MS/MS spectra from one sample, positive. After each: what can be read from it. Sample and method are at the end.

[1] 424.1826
424.1827 999 C21H27N3NaO5+ precursor
327.1290 192 C16H20N2NaO4+ (loss of C5H7NO)
180.0631 124
116.0694 115 C5H10NO2+
303.1727 106 C20H24NaO+
120.0806 100 C8H10N+
328.1369 92
266.0929 85
190.0988 76
272.0756 76
310.1311 72
281.1251 67
215.1337 66 C8H20N2NaO3+
229.1580 63 C16H21O+
422.2289 61
407.1642 60
129.1036 56
180.1122 56 C9H14N3O+
312.0978 54
406.1729 54 C21H25N3NaO4+ (loss of H2O)
173.1254 53
124.0755 49 C7H10NO+
Call: C21H27N3NaO5+; most likely C21H27N3O5 as [M+Na]+. No structure assigned. Another ion of the same compound would help confirm this. It comes off at 3.2 min.

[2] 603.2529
177.0540 999 C10H9O3+
603.2527 669 C30H39N2O11+ precursor
145.0275 337 C9H5O2+
441.1999 133 C24H29N2O6+
427.2038 103 C20H31N2O8+
178.0576 90
265.1500 61
442.2051 57
291.1357 55 C20H19O2+
601.3420 52
86.0980 52
601.2355 49
117.0344 45
248.1303 44
266.1566 42 C11H24NO6+
230.1116 38
214.1272 35
215.1208 33
201.1182 29
199.1094 27
274.1745 27
303.1787 27
Call: C30H39N2O11+; most likely C30H38N2O11 as [M+H]+. No structure assigned. It comes off at 3.1 min.
Chance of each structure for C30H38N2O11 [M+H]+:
  COc1cc(C=CC(=O)NCCCCNC(=O)C=Cc2ccc(OC3OC(CO)C(O)C(O)C3O)c(OC)c2)ccc1O (in silico), p=0.16
  something else, p=0.84

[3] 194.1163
120.0799 999 C8H10N+ (loss of C3H6O2)
194.1165 935 C11H16NO2+ precursor
135.0448 241
161.0622 164
109.0382 134
82.0666 131
133.0697 124
133.0116 94
101.0592 87 C5H9O2+ (loss of C6H7N)
164.9814 84
102.9502 80
149.0179 77
155.1023 70
123.0415 67
98.9682 60
103.0534 44 C8H7+ (loss of C3H9NO2)
148.9791 37
Call: C11H16NO2+; most likely C11H15NO2 as [M+H]+. No structure assigned. It comes off at 2.4 min.
Chance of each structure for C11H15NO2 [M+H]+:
  Ethyl L-phenylalanate, CCOC(=O)C(N)Cc1ccccc1, p=0.16
  something else, p=0.84

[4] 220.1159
220.1162 999 C9H18NO5+ precursor
202.1057 126 C9H16NO4+ (loss of H2O)
90.0551 103 C3H8NO2+
184.0964 72 C9H14NO3+ (loss of 2 H2O)
86.0973 54 C5H12N+
120.0805 49 C8H10N+
116.0298 22
132.1008 21 C6H14NO2+ (loss of C3H4O3)
116.0702 21 C5H10NO2+
176.0398 21
135.0549 20
127.0842 20
186.0508 19
177.0960 19
204.1003 19
156.1113 18
201.0879 18
85.0660 18
136.0735 17 C8H10NO+ (loss of CH8O4)
175.1233 17
98.0210 16
112.0854 16
Call: Ion formula C9H18NO5+; adduct and structure open. It comes off at 1.6 min.
Chance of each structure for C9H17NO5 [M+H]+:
  pantothenic acid, CC(C)(CO)C(O)C(=O)NCCC(=O)O, p=0.35
  Hyacinthacine c4, CC1C(O)C(O)C2C(O)C(O)C(CO)N12, p=0.06
  something else, p=0.59

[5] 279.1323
279.1292 999 C12H20N2NaO4+ precursor
116.0703 761 C5H10NO2+
129.1018 679 C6H13N2O+
136.0732 584 C6H11NNaO+
86.0981 386
147.1160 254 C11H15+
166.0823 238 C7H13NNaO2+
137.0813 205 C5H13O4+
121.0628 148
130.0872 148
120.0787 144
270.1530 137
244.1600 132
241.1343 130
210.0594 122
226.1569 122
119.0531 118
262.0867 118
156.0861 108
255.1534 106
173.0736 104
269.1285 104
Call: Ion formula C12H20N2NaO4+; adduct and structure open. Another ion of the same compound would help confirm this. It comes off at 1.7 min.

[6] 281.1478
136.0743 999 C8H10NO+
281.1494 694 C14H21N2O4+ precursor
273.1548 144
137.0776 134
116.0704 94 C5H10NO2+
264.1184 80
120.0795 73 C8H10N+
279.1324 73
263.1040 71
208.0550 64
200.0689 59 C12H10NO2+ (loss of C2H11NO2)
182.0784 58
239.1352 52
249.1269 52
215.0609 51
101.0705 50 C4H9N2O+
143.1212 50
236.0895 49 C12H14NO4+ (loss of C2H7N)
129.1010 48 C6H13N2O+
173.1236 48
221.0943 45
84.0830 44
Call: C14H21N2O4+; most likely C14H20N2O4 as [M+H]+. No structure assigned. Likely class: Carboxylic acids and derivatives. It comes off at 1.7 min.
Chance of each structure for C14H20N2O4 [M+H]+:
  Tyrosyl-Valine, CC(C)C(NC(=O)C(N)Cc1ccc(O)cc1)C(=O)O, p=0.22
  CCCC(NC(=O)C(N)Cc1ccc(O)cc1)C(=O)O (in silico), p=0.04
  something else, p=0.74

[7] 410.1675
410.1661 999 C20H25N3NaO5+ precursor
313.1140 178
408.2272 96
408.1768 82
210.1084 60
226.0879 59
309.0912 58
132.0975 56
267.1082 56 C14H16N2NaO2+
84.0803 52 C5H10N+
296.1302 51
227.1711 48
175.1131 46
86.0964 45 C5H12N+
116.0694 43 C5H10NO2+
246.0972 43 C14H13N3Na+
316.0891 43
146.0612 42
159.0901 42 C10H11N2+
314.1068 42 C14H17N3NaO4+ (loss of C6H8O)
352.6830 41
365.8962 40
Call: C20H25N3NaO5+; most likely C20H25N3O5 as [M+Na]+. No structure assigned. Likely class: Carboxylic acids and derivatives. Another ion of the same compound would help confirm this. It comes off at 3.1 min.

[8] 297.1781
166.0854 999 C9H12NO2+
120.0815 967 C8H10N+
132.1014 536 C6H14NO2+
167.0937 160
278.0956 126
121.0875 121
86.0962 118 C5H12N+
240.0485 92
239.0780 87
246.0537 84
131.0480 79 C9H7O+
271.2715 76
280.0999 76
182.0704 74
240.1180 74
253.2247 74
255.9862 74
136.0575 71
119.0506 68
194.0900 68
214.8664 68
257.2413 68
Call: Ion formula C15H25N2O4+; adduct and structure open. Likely class: Carboxylic acids and derivatives. It comes off at 0.6 min.

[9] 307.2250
271.2042 999 C19H27O+ (loss of 2 H2O)
289.2122 467 C19H29O2+ (loss of H2O)
307.2274 293 C19H31O3+ precursor
253.1938 291 C19H25+ (loss of 3 H2O)
161.1300 214
272.2073 208
131.0833 198
193.0967 153
159.1161 145 C12H15+
189.1212 120
157.0997 112 C12H13+
180.1009 108
145.1010 93 C11H13+
254.1850 87
305.1423 86
143.0833 81 C11H11+
175.1524 78
262.1425 76
305.1758 75
95.0864 71 C7H11+
243.2196 67
130.0632 65
Call: Ion formula C19H31O3+; adduct and structure open. It comes off at 3.3 min.
Chance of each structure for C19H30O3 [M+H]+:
  CC12CC(O)C3C(CCC4CC(O)CCC43C)C1CCC2=O, p=0.10
  CC12CCC(=O)OC1CCC1C2CCC2(C)C1CCC2(C)O, p=0.08
  CC12CCC3C(C(=O)CC4CC(O)CCC43C)C1CCC2O, p=0.06
  Oxandrolone, CC12COC(=O)CC1CCC1C2CCC2(C)C1CCC2(C)O, p=0.05
  something else, p=0.71

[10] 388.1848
116.0696 999 C5H10NO2+
245.1269 474 C14H17N2O2+
273.1186 470
126.0537 466 C6H8NO2+
98.0590 363 C5H8NO+
388.1839 326 C20H26N3O5+ precursor
304.1722 197
303.1698 182 C17H23N2O3+ (loss of C3H3NO2)
247.1490 150
180.1014 146 C10H14NO2+
86.0972 118 C5H12N+
120.0787 111 C8H10N+
138.0874 83 C3H12N3O3+
132.0840 74
258.1193 71
386.2068 63
258.0839 56 C13H12N3O3+
274.1281 56
241.0557 55
370.1694 54
213.1246 50
369.0998 50
Call: C20H26N3O5+; most likely C20H25N3O5 as [M+H]+. No structure assigned. It comes off at 3.1 min.
Chance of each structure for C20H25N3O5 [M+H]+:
  O=CN1CCCC1C(=O)NC(Cc1ccccc1)C(=O)N1CCCC1C(=O)O (in silico), p=0.20
  something else, p=0.80

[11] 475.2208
229.1517 999 C11H21N2O3+
475.2199 247 C20H35N4O7S+ precursor
219.0791 137
171.0741 113 C7H11N2O3+
116.0700 102 C5H10NO2+
120.0807 89 C8H10N+
215.1377 80 C10H19N2O3+
183.1491 77 C10H19N2O+
230.1554 72
344.1837 65 C12H30N3O6S+
231.0912 43
86.0943 40
159.0919 39
457.2125 38
394.2168 37
279.1648 37
153.0641 36
247.0634 36
472.7684 36
125.0688 35
263.1365 35
473.2541 35
Call: C20H35N4O7S+; most likely C20H34N4O7S as [M+H]+. No structure assigned. It comes off at 2.7 min.
Chance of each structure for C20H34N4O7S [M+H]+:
  CCC(C)C(NC(=O)C1CCCN1C(=O)C(CCSC)NC(=O)C(N)CC(=O)O)C(=O)O (in silico), p=0.09
  CSCCC(NC(=O)C(N)CC(=O)O)C(=O)N1CCCC1C(=O)NC(CC(C)C)C(=O)O (in silico), p=0.04
  something else, p=0.87

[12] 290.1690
159.0750 999 C6H11N2O3+
136.0612 579
131.0816 449 C5H11N2O2+
86.0961 415 C5H12N+
290.1716 408 C12H24N3O5+ precursor
113.0709 373 C5H9N2O+
132.1003 367 C6H14NO2+
272.1580 342 C12H22N3O4+ (loss of H2O)
152.0542 215 C4H10NO5+
175.1159 158
160.0823 128
273.1552 114
173.1258 110
96.0439 108 C5H6NO+
116.0734 108
271.1564 105
248.0476 103
234.1408 99
288.1946 99
110.0687 96
143.1170 96 C7H15N2O+
282.1124 87
Call: C12H24N3O5+; most likely C12H23N3O5 as [M+H]+. No structure assigned. It comes off at 1.6 min.

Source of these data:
Organism: Mus musculus
Acquired on: maXis
Study design: Fecal metabolomics of mice on high-fat or normal chow diet across NAFLD, NASH and HCC models, including knockouts of immune genes (Iga, Cd8a, Rag1) and antibiotic treatment. The design compares immune-deficient mice with wild-type controls and diets.
Material: feces
Strain: C57Bl/6
Time: 5 months
Health: FVB, NASH driven HCC
Method: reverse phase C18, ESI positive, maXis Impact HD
Treatment: high-fat diet
Antibiotics: none
Extract: ethanol-water (9:1)
Project: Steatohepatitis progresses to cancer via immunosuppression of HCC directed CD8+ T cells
